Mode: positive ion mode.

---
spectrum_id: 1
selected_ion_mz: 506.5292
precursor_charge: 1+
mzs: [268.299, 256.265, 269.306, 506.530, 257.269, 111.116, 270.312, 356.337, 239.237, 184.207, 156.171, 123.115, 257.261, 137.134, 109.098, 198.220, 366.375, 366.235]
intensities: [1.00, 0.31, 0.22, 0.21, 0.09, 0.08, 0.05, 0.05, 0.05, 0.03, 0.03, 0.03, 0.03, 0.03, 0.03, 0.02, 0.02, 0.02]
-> Ion C34H68NO+, likely [M+H]+ of C34H67NO; structure open. RT 15.3 min.
Annotated peaks: 111.116 C8H15+; 239.237 C16H31O+; 268.299 C18H38N+; 506.530 C34H68NO+ precursor
Structure candidates for C34H67NO [M+H]+, most likely first: N-[(Z)-octadec-9-enyl]hexadecanamide, CCCCCCCCC=CCCCCCCCCNC(=O)CCCCCCCCCCCCCCC: 0.51; something else: 0.49

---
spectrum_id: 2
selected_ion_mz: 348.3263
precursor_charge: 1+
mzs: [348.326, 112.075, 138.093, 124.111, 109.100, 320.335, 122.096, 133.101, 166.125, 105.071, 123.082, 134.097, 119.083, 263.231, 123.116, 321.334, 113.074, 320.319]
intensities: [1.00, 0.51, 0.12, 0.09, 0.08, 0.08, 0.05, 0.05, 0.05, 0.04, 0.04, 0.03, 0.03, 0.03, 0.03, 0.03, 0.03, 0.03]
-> Ion formula C23H42NO+; adduct and structure open. RT 16.2 min.
Annotated peaks: 109.100 C8H13+; 112.075 C6H10NO+; 122.096 C8H12N+; 123.116 C9H15+; 124.111 C8H14N+; 133.101 C10H13+; 134.097 C9H12N+; 348.326 C23H42NO+ precursor

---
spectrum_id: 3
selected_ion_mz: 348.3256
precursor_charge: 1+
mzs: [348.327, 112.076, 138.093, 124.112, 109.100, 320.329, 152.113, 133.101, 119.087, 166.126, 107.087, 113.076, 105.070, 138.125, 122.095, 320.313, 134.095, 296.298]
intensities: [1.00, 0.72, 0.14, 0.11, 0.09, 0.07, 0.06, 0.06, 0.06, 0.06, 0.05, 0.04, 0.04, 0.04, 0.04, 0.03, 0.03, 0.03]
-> Ion formula C23H42NO+; adduct and structure open. RT 16.4 min.
Annotated peaks: 105.070 C8H9+; 109.100 C8H13+; 112.076 C6H10NO+; 122.095 C8H12N+; 124.112 C8H14N+; 133.101 C10H13+; 134.095 C9H12N+; 320.329 C22H42N+ loss of CO; 348.327 C23H42NO+ precursor

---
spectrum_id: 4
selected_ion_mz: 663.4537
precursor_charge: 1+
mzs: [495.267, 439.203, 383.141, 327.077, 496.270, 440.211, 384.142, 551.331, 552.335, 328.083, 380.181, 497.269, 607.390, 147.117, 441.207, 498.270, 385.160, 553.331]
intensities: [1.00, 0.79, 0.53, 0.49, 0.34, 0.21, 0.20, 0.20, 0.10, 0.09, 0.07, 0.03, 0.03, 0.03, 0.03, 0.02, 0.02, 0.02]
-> Formula C42H63O4P, ion [M+H]+. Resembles Tris(2,4-di-tert-butylphenyl)phosphate (CC(C)(C)c1ccc(OP(=O)(Oc2ccc(C(C)(C)C)cc2C(C)(C)C)Oc2ccc(C(C)(C)C)cc2C(C)(C)C)c(C(C)(C)C)c1) but not peak for peak; possibly an isomer. RT 17.2 min.
Annotated peaks: 383.141 C22H24O4P+; 439.203 C26H32O4P+; 495.267 C30H40O4P+; 607.390 C38H56O4P+ loss of C4H8

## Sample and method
Acquired on: Xevo G2 Q-Tof
Extract: methanol extract
Method: positive ion mode, Xevo G2 Q-TOF, C18 LC-MS/MS
Material: plant
Project: LC-MS/MS data from 337 Medicinal Plants listed in Korean Pharmacopeia
MassIVE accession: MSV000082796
